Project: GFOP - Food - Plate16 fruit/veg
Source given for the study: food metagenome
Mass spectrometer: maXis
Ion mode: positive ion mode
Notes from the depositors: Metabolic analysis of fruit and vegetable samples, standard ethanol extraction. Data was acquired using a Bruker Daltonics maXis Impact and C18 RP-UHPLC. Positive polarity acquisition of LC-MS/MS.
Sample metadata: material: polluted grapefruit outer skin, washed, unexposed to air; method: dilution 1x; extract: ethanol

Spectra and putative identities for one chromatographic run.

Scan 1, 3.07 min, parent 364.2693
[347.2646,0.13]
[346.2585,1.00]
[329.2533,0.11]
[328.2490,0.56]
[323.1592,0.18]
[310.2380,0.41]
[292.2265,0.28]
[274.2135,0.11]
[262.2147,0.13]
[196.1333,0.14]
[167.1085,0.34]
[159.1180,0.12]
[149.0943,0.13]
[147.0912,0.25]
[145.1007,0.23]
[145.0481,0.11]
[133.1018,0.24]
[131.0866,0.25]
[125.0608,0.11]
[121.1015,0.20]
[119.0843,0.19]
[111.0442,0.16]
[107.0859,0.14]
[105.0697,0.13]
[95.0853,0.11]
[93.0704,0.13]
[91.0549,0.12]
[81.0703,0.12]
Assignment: Likely formula C18H37NO6 ([M+H]+, ion C18H38NO6+). Estimated probability 0.95.
Assigned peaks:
81.0703: C6H9+
91.0549: C7H7+
93.0704: C7H9+
95.0853: C7H11+
105.0697: C8H9+
107.0859: C8H11+
111.0442: C6H7O2+
121.1015: C9H13+
133.1018: C10H13+
145.1007: C11H13+
196.1333: C11H18NO2+
292.2265: C18H30NO2+
310.2380: C18H32NO3+
328.2490: C18H34NO4+
346.2585: C18H36NO5+
Ranked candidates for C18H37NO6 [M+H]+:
OCCCC(O)CCCCCCCCC(O)C1NC(CO)C(O)C1O: 22%
OCCCC(O)C(O)CCCCCCCCC1NC(CO)C(O)C1O: 3%
OCCCCC(O)CCC(O)CCCCCC1NC(CO)C(O)C1O (in silico): 3%
OCCCCC(O)CCCCCCCC(O)C1NC(CO)C(O)C1O (in silico): 3%
none of these: 69%

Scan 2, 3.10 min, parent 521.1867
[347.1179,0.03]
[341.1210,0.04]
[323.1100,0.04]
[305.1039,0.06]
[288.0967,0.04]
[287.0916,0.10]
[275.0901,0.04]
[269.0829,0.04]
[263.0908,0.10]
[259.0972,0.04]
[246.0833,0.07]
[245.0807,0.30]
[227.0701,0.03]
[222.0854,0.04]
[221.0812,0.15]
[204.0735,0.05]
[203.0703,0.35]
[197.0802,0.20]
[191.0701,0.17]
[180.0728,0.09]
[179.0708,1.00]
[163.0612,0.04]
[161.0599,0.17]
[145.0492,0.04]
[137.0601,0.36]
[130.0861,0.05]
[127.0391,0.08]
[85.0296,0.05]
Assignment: Likely formula C22H32O14 ([M+H]+, ion C22H33O14+). Estimated probability 0.95.
Assigned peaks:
127.0391: C6H7O3+
137.0601: C8H9O2+
145.0492: C6H9O4+
161.0599: C10H9O2+
179.0708: C10H11O3+
191.0701: C11H11O3+
197.0802: C10H13O4+
203.0703: C12H11O3+
221.0812: C12H13O4+
245.0807: C14H13O4+
263.0908: C14H15O5+

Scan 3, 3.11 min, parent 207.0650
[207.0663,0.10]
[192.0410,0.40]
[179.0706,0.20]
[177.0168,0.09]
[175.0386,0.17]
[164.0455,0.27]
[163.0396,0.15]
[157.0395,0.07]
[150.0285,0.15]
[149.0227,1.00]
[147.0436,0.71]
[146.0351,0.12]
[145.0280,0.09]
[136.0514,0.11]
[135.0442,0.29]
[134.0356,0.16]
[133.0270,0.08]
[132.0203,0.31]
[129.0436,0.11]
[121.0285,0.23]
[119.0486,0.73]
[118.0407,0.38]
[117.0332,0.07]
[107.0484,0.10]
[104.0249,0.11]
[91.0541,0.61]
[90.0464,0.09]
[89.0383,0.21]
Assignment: Composition C11H11O4+; not identified further. Estimated probability 1.00.
Assigned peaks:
89.0383: C7H5+
91.0541: C7H7+
104.0249: C7H4O+•
107.0484: C7H7O+
117.0332: C8H5O+
118.0407: C8H6O+•
119.0486: C8H7O+
121.0285: C7H5O2+
134.0356: C8H6O2+•
135.0442: C8H7O2+
136.0514: C8H8O2+•
145.0280: C9H5O2+
146.0351: C9H6O2+•
147.0436: C9H7O2+
149.0227: C8H5O3+
163.0396: C9H7O3+
175.0386: C10H7O3+
179.0706: C10H11O3+
192.0410: C10H8O4+•
207.0663: C11H11O4+ (precursor)

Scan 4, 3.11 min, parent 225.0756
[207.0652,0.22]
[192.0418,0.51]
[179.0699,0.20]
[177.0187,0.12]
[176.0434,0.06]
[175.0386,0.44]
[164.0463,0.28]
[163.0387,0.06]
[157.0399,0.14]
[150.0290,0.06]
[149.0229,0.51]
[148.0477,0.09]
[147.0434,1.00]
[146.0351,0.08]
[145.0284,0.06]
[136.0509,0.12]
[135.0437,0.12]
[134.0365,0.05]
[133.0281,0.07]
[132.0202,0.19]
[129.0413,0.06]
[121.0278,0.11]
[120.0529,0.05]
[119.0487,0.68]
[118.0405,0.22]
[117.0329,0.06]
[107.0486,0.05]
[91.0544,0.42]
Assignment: Sinapic acid, C11H12O5, [M+H]+, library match (level 2). SMILES O=C(O)C=Cc1cc(OC)c(O)c(OC)c1.
Assigned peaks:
91.0544: C7H7+ benzyl/tropylium
107.0486: C7H7O+
117.0329: C8H5O+
118.0405: C8H6O+•
119.0487: C8H7O+
121.0278: C7H5O2+
135.0437: C8H7O2+
145.0284: C9H5O2+
147.0434: C9H7O2+ coumaroyl acylium
149.0229: C8H5O3+
163.0387: C9H7O3+ caffeoyl acylium
164.0463: C9H8O3+•
175.0386: C10H7O3+
177.0187: C9H5O4+
179.0699: C10H11O3+
192.0418: C10H8O4+•
207.0652: C11H11O4+

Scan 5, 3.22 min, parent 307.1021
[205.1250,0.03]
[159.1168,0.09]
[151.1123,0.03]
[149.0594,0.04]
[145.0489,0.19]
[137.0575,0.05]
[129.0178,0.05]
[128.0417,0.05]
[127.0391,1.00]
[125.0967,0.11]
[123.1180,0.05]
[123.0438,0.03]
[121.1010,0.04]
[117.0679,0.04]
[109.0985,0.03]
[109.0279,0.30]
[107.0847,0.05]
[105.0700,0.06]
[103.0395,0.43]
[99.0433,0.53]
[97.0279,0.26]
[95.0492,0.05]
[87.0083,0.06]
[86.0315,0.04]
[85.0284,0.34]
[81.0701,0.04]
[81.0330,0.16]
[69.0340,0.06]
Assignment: Composition C12H19O9+; not identified further. Estimated probability 1.00.
Assigned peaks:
69.0340: C4H5O+
81.0330: C5H5O+
81.0701: C6H9+
85.0284: C4H5O2+
87.0083: C3H3O3+
95.0492: C6H7O+
97.0279: C5H5O2+
99.0433: C5H7O2+
103.0395: C4H7O3+
105.0700: C8H9+
107.0847: C8H11+
109.0279: C6H5O2+
125.0967: C8H13O+
127.0391: C6H7O3+
129.0178: C5H5O4+
145.0489: C6H9O4+
149.0594: C9H9O2+
Ranked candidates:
CC(O)(CC(=O)O)CC(=O)OCC1OC(O)C(O)C(O)C1O as [M+H-H2O]+: 30%
OCC1=CC(O)C(O)C(OC2C(CO)OC(O)C(O)C2O)O1 as [M+H-H2O]+: 4%
CC(=O)OCC1OC(OC2COC(=O)C2)C(O)C(O)C1O as [M+H]+ (in silico): 4%
none of these: 62%

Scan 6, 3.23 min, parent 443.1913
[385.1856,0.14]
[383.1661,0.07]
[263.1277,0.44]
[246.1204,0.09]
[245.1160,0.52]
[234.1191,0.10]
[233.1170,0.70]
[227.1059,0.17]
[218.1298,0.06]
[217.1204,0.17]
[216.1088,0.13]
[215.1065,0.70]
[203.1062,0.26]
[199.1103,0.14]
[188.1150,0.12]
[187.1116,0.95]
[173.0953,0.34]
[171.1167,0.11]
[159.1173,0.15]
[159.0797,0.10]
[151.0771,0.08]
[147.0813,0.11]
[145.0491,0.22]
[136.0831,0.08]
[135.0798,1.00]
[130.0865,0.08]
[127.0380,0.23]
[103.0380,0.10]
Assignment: Likely formula C21H30O10 ([M+H]+, ion C21H31O10+). Likely class: Prenol lipids. Estimated probability 0.97.
Assigned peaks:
103.0380: C4H7O3+
127.0380: C6H7O3+
135.0798: C9H11O+
145.0491: C6H9O4+
147.0813: C10H11O+
159.0797: C11H11O+
159.1173: C12H15+
171.1167: C13H15+
173.0953: C12H13O+
187.1116: C13H15O+
203.1062: C13H15O2+
215.1065: C14H15O2+
227.1059: C15H15O2+
233.1170: C14H17O3+
245.1160: C15H17O3+
263.1277: C15H19O4+
385.1856: C19H29O8+
Ranked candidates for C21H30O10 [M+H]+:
CC(C=CC1(O)C(C)=CC(=O)CC1(C)COC1OC(CO)C(O)C(O)C1O)=CC(=O)O: 8%
CC(C=CC1(O)C(COC2OC(CO)C(O)C(O)C2O)=CC(=O)CC1(C)C)=CC(=O)O: 5%
none of these: 87%

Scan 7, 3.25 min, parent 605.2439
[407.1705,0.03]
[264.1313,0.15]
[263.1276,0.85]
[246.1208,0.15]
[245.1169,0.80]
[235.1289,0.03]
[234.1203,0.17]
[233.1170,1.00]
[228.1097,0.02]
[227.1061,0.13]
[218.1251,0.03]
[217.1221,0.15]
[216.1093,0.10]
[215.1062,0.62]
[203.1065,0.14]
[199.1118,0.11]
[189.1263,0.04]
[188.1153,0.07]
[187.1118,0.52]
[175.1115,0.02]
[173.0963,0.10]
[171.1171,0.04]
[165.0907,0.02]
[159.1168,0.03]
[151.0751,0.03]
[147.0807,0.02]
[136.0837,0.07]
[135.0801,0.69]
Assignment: Composition C27H41O15+; not identified further. Likely class: Prenol lipids. Estimated probability 1.00.
Assigned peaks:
135.0801: C9H11O+
173.0963: C12H13O+
187.1118: C13H15O+
189.1263: C13H17O+
199.1118: C14H15O+
203.1065: C13H15O2+
215.1062: C14H15O2+
217.1221: C14H17O2+
227.1061: C15H15O2+
233.1170: C14H17O3+
245.1169: C15H17O3+
263.1276: C15H19O4+

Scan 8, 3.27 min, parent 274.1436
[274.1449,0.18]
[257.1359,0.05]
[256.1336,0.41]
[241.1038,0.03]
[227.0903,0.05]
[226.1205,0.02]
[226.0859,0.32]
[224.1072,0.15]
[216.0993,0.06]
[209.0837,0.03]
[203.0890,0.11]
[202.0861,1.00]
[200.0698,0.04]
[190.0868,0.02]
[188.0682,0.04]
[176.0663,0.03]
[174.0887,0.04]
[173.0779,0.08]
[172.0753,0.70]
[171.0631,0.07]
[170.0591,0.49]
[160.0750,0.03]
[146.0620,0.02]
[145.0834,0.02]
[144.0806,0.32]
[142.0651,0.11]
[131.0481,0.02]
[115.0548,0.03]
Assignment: Likely formula C16H19NO3 ([M+H]+, ion C16H20NO3+). Likely class: Quinolines and derivatives. Estimated probability 0.91.
Assigned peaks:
142.0651: C10H8N+
144.0806: C10H10N+
170.0591: C11H8NO+
172.0753: C11H10NO+
202.0861: C12H12NO2+
224.1072: C15H14NO+
226.0859: C14H12NO2+
256.1336: C16H18NO2+
274.1449: C16H20NO3+ (precursor)
Ranked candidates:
COc1c(CC2OC2(C)C)c(=O)n(C)c2ccccc12 as [M+H]+: 14%
Edulinine, COc1c(CC(O)C(C)(C)O)c(=O)n(C)c2ccccc12 as [M+H-H2O]+: 11%
Orijanone, COc1c(CC(=O)C(C)C)c(=O)n(C)c2ccccc12 as [M+H]+: 11%
COc1c2c(nc3c(C)cccc13)OC(C(C)(C)O)C2 as [M+H]+ (in silico): 6%
none of these: 58%

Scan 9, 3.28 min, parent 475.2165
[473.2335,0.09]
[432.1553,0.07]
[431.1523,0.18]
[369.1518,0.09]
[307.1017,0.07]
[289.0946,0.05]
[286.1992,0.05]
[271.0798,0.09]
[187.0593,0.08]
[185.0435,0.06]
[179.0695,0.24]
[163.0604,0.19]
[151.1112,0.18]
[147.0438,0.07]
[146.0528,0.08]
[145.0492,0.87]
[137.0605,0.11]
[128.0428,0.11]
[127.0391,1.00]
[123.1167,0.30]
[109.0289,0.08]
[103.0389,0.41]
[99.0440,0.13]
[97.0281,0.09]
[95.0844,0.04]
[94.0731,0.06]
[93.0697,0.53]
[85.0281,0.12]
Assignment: Composition C22H35O11+; not identified further. Estimated probability 0.99.
Assigned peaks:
85.0281: C4H5O2+
93.0697: C7H9+
97.0281: C5H5O2+
99.0440: C5H7O2+
103.0389: C4H7O3+
109.0289: C6H5O2+
123.1167: C9H15+
127.0391: C6H7O3+
137.0605: C8H9O2+
145.0492: C6H9O4+
147.0438: C9H7O2+
151.1112: C10H15O+
163.0604: C6H11O5+
179.0695: C10H11O3+
185.0435: C8H9O5+
187.0593: C8H11O5+
307.1017: C12H19O9+

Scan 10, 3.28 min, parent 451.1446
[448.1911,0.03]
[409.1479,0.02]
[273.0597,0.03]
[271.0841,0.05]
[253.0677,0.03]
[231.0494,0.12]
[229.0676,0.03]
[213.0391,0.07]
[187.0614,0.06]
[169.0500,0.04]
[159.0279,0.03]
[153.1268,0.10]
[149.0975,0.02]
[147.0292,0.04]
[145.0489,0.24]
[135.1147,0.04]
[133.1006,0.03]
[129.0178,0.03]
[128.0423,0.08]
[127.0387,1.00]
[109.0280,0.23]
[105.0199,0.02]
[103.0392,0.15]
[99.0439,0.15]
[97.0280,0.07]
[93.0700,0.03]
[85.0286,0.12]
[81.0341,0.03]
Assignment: Composition C18H27O13+; not identified further. Estimated probability 1.00.
Assigned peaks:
85.0286: C4H5O2+
97.0280: C5H5O2+
99.0439: C5H7O2+
103.0392: C4H7O3+
109.0280: C6H5O2+
127.0387: C6H7O3+
145.0489: C6H9O4+
147.0292: C5H7O5+
153.1268: C10H17O+
213.0391: C9H9O6+
231.0494: C9H11O7+

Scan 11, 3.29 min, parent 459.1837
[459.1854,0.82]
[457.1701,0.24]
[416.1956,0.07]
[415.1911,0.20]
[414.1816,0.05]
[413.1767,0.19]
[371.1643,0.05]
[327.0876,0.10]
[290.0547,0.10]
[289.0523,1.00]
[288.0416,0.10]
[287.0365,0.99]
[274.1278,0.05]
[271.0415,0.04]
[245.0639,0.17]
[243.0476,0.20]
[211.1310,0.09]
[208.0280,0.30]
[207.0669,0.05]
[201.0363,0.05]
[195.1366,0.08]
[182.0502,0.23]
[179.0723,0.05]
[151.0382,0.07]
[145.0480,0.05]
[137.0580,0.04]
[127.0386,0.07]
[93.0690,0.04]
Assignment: Likely formula C19H32O11 ([M+Na]+, ion C19H32NaO11+). Estimated probability 0.93.
Assigned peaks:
93.0690: C7H9+
127.0386: C6H7O3+
137.0580: C6H10NaO2+
151.0382: C8H7O3+
201.0363: C6H10NaO6+
211.1310: C10H20NaO3+
243.0476: C8H12NaO7+
245.0639: C8H14NaO7+
271.0415: C9H12NaO8+
287.0365: C9H12NaO9+
289.0523: C9H14NaO9+
413.1767: C18H30NaO9+
459.1854: C19H32NaO11+ (precursor)

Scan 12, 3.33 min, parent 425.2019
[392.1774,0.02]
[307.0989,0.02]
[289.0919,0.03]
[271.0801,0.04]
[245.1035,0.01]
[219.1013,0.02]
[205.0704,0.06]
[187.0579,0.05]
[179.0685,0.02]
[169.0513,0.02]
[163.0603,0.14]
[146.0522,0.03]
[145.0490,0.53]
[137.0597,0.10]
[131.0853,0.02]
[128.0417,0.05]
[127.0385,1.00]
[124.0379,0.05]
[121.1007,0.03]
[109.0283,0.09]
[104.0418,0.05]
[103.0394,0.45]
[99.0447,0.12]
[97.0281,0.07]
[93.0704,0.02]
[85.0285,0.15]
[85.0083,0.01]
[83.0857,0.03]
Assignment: Likely formula C18H32O11 ([M+H]+, ion C18H33O11+). Likely class: Saccharolipids. Estimated probability 0.93.
Assigned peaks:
85.0285: C4H5O2+
97.0281: C5H5O2+
99.0447: C5H7O2+
103.0394: C4H7O3+
109.0283: C6H5O2+
127.0385: C6H7O3+
137.0597: C8H9O2+
145.0490: C6H9O4+
163.0603: C6H11O5+
205.0704: C8H13O6+

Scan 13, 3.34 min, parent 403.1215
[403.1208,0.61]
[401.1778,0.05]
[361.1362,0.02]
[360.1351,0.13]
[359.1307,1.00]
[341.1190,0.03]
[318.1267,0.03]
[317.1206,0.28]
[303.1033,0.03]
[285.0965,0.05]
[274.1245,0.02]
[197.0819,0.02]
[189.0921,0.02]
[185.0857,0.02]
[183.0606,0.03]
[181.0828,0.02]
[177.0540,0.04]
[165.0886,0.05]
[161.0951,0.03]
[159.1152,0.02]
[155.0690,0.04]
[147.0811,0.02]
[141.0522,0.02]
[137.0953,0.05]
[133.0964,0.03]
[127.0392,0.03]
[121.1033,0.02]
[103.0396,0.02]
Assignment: Likely formula C15H24O11 ([M+Na]+, ion C15H24NaO11+). Estimated probability 0.92.
Assigned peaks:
137.0953: C9H13O+
165.0886: C8H14NaO2+
177.0540: C10H9O3+
285.0965: C13H17O7+
317.1206: C12H22NaO8+
359.1307: C14H24NaO9+
403.1208: C15H24NaO11+ (precursor)

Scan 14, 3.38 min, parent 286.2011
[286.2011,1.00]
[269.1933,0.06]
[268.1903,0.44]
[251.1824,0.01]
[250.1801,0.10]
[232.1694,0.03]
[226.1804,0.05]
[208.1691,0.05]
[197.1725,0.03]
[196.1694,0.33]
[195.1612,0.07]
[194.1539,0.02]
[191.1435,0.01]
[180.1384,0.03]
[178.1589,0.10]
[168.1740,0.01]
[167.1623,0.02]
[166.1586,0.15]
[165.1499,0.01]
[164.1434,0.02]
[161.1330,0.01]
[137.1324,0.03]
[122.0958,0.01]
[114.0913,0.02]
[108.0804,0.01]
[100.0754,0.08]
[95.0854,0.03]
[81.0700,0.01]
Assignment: Composition C15H28NO4+; not identified further. Estimated probability 0.98.
Assigned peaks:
95.0854: C7H11+
100.0754: C5H10NO+
137.1324: C10H17+
164.1434: C11H18N+
166.1586: C11H20N+
178.1589: C12H20N+
180.1384: C11H18NO+
196.1694: C12H22NO+
208.1691: C13H22NO+
226.1804: C13H24NO2+
232.1694: C15H22NO+
250.1801: C15H24NO2+
268.1903: C15H26NO3+
286.2011: C15H28NO4+ (precursor)

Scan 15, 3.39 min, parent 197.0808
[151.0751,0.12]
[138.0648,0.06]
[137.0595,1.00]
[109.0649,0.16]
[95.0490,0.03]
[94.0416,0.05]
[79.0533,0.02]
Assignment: Likely formula C10H12O4 ([M+H]+, ion C10H13O4+). Estimated probability 0.95.
Assigned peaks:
109.0649: C7H9O+
137.0595: C8H9O2+
151.0751: C9H11O2+

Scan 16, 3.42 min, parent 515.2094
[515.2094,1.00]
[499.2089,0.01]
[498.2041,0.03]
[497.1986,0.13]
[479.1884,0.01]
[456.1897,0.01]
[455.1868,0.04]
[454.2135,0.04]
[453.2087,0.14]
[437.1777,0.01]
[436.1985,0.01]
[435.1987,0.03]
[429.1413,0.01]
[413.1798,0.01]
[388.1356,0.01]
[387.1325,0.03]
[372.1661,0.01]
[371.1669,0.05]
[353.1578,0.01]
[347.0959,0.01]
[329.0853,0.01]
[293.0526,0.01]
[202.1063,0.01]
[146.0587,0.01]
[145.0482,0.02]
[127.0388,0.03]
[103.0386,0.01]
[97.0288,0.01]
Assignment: Likely formula C22H36O12 ([M+Na]+, ion C22H36NaO12+). Estimated probability 0.97.
Assigned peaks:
97.0288: C5H5O2+
103.0386: C4H7O3+
127.0388: C6H7O3+
329.0853: C14H17O9+
347.0959: C14H19O10+
353.1578: C16H26NaO7+
371.1669: C16H28NaO8+
413.1798: C20H29O9+
435.1987: C21H32NaO8+
437.1777: C20H30NaO9+
453.2087: C21H34NaO9+
455.1868: C20H32NaO10+
497.1986: C22H34NaO11+
515.2094: C22H36NaO12+ (precursor)

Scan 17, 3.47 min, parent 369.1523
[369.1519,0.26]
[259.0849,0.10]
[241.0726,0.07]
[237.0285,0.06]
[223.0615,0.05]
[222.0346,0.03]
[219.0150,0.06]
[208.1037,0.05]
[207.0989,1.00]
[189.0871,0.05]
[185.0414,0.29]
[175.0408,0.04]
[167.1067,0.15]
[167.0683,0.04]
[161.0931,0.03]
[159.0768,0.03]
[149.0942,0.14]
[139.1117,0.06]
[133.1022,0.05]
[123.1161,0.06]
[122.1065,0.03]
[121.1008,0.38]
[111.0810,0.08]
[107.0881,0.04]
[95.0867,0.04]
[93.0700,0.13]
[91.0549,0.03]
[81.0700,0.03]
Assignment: Likely formula C16H26O8 ([M+Na]+, ion C16H26NaO8+). Likely class: Prenol lipids. Estimated probability 0.96.
Assigned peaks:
93.0700: C7H9+
111.0810: C7H11O+
121.1008: C9H13+
123.1161: C9H15+
139.1117: C9H15O+
149.0942: C8H14NaO+
167.0683: C7H12NaO3+
167.1067: C10H15O2+
185.0414: C6H10NaO5+
207.0989: C10H16NaO3+
369.1519: C16H26NaO8+ (precursor)

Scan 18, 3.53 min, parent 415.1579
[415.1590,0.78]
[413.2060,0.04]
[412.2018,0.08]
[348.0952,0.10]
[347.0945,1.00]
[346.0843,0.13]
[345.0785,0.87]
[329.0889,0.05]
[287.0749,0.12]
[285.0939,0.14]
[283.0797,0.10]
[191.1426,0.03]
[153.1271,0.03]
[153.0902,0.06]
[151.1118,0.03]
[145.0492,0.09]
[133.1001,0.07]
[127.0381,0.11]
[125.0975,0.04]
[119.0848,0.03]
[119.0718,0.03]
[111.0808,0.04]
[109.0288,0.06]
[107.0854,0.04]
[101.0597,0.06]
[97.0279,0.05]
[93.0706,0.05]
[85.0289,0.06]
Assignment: Likely formula C17H28O10 ([M+Na]+, ion C17H28NaO10+). Estimated probability 0.95.
Assigned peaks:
85.0289: C4H5O2+
93.0706: C7H9+
97.0279: C5H5O2+
101.0597: C5H9O2+
109.0288: C6H5O2+
111.0808: C7H11O+
127.0381: C6H7O3+
133.1001: C10H13+
145.0492: C6H9O4+
153.0902: C9H13O2+
285.0939: C11H18NaO7+
287.0749: C12H15O8+
345.0785: C12H18NaO10+
347.0945: C12H20NaO10+
415.1590: C17H28NaO10+ (precursor)
Ranked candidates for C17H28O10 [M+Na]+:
C=CC(C)(C)OC1OC(COC(=O)CC(C)(O)CC(=O)O)C(O)C(O)C1O (in silico): 14%
CC(C)=CCOC1OC(COC(=O)CC(C)(O)CC(=O)O)C(O)C(O)C1O (in silico): 4%
none of these: 82%

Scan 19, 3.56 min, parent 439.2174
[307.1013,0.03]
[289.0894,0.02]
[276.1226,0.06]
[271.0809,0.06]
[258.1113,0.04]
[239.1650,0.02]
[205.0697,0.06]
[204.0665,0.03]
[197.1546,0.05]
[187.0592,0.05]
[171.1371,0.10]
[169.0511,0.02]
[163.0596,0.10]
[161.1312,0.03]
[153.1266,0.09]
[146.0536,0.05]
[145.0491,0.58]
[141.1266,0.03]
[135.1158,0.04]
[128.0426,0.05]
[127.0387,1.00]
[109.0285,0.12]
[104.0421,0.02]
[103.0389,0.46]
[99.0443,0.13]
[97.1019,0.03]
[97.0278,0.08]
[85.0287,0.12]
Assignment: Likely formula C19H34O11 ([M+H]+, ion C19H35O11+). Estimated probability 0.90.
Assigned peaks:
85.0287: C4H5O2+
97.0278: C5H5O2+
99.0443: C5H7O2+
103.0389: C4H7O3+
109.0285: C6H5O2+
127.0387: C6H7O3+
145.0491: C6H9O4+
153.1266: C10H17O+
163.0596: C6H11O5+
171.1371: C10H19O2+
187.0592: C8H11O5+
205.0697: C8H13O6+

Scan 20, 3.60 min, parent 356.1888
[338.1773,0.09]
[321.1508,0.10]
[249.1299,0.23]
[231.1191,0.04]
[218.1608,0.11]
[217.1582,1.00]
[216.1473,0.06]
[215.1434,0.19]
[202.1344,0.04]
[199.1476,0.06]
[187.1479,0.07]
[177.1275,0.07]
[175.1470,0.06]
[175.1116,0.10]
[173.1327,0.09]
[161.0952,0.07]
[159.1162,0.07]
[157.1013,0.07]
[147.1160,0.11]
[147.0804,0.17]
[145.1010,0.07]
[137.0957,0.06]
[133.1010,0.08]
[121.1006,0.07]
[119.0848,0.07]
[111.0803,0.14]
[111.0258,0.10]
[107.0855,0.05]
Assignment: Composition C18H30NO4S+; not identified further. Estimated probability 0.93.
Assigned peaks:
107.0855: C8H11+
111.0258: C6H7S+
111.0803: C7H11O+
119.0848: C9H11+
121.1006: C9H13+
133.1010: C10H13+
137.0957: C9H13O+
145.1010: C11H13+
147.0804: C10H11O+
147.1160: C11H15+
157.1013: C12H13+
159.1162: C12H15+
161.0952: C11H13O+
173.1327: C13H17+
175.1116: C12H15O+
175.1470: C13H19+
177.1275: C12H17O+
187.1479: C14H19+
199.1476: C15H19+
215.1434: C15H19O+
217.1582: C15H21O+
231.1191: C15H19S+
249.1299: C15H21OS+
321.1508: C18H25O3S+
338.1773: C18H28NO3S+

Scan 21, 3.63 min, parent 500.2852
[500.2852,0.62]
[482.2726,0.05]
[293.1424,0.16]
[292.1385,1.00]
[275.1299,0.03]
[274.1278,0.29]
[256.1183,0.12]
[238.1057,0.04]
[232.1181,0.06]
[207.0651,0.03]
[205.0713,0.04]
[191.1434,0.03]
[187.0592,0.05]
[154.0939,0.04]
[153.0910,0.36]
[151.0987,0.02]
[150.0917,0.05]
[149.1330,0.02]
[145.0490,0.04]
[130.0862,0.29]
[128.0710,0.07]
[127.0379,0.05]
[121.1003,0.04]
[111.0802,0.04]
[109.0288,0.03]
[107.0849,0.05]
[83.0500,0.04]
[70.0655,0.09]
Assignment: Formula only (level 4): C24H36F3N5O3, [M+H]+.
Assigned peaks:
70.0655: C4H8N+
107.0849: C8H11+
111.0802: C7H11O+
128.0710: C6H10NO2+
130.0862: C6H12NO2+
153.0910: C9H13O2+
256.1183: C13H14N5O+
274.1278: C11H15F3N5+
292.1385: C11H17F3N5O+
482.2726: C24H35F3N5O2+
500.2852: C24H37F3N5O3+ (precursor)

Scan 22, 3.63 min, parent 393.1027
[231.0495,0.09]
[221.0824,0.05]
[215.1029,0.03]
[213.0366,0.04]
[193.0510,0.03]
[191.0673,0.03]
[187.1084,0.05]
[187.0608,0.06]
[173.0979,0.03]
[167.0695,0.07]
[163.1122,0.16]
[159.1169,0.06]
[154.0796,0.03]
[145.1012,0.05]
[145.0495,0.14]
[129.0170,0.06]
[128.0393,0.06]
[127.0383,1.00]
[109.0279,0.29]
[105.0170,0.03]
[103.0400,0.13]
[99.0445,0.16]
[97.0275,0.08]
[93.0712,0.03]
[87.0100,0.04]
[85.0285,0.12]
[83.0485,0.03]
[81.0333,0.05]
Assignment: Composition C15H21O12+; not identified further. Estimated probability 0.98.
Assigned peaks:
81.0333: C5H5O+
85.0285: C4H5O2+
97.0275: C5H5O2+
99.0445: C5H7O2+
109.0279: C6H5O2+
127.0383: C6H7O3+
145.0495: C6H9O4+
145.1012: C11H13+
159.1169: C12H15+
163.1122: C11H15O+
167.0695: C9H11O3+
187.0608: C8H11O5+
231.0495: C9H11O7+
